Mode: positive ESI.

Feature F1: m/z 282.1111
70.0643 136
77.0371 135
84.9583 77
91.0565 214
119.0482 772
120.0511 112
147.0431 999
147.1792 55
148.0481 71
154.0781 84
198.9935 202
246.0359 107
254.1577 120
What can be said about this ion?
Ion C17H16NO3+, likely [M+H]+ of C17H15NO3; structure open. Elutes at 2.2 min.
Structure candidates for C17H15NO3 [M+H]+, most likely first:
- O=C(C=Cc1ccc(O)cc1)NC=Cc1ccc(O)cc1 0.12
- N-[4-[3-(4-hydroxyphenyl)prop-2-enoyl]phenyl]acetamide, CC(=O)Nc1ccc(C(=O)C=Cc2ccc(O)cc2)cc1 0.05
- other 0.83

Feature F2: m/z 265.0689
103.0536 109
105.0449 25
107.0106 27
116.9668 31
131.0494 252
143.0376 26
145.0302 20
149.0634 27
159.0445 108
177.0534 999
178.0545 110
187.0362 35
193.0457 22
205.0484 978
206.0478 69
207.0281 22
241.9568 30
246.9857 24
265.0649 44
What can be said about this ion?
Ion C13H13O6+, likely [M+H]+ of C13H12O6; structure open. Elutes at 2.0 min.
Structure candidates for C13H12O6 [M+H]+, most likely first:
- Penialidin F, CC1(O)Cc2oc3cc(O)c(O)cc3c(=O)c2CO1 0.10
- other 0.90

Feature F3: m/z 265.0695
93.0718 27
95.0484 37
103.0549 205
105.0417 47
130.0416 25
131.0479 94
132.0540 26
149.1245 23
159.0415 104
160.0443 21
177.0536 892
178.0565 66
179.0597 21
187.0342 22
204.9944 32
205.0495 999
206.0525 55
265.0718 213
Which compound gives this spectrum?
Ion C13H13O6+, likely [M+H]+ of C13H12O6; structure open. Elutes at 2.0 min.
Structure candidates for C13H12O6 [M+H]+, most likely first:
- Penialidin F, CC1(O)Cc2oc3cc(O)c(O)cc3c(=O)c2CO1 0.10
- other 0.90

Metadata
Acquired on: Maxis II HD Bruker q-TOF
Preparation in this study: Pooled pure compounds per plate column, analysed by LC-ESI-MS/MS on a Maxis II HD Bruker q-TOF in positive mode with one LC method.
Run type: standard
Material: (E)-undec-2-enedioic acid
Dataset: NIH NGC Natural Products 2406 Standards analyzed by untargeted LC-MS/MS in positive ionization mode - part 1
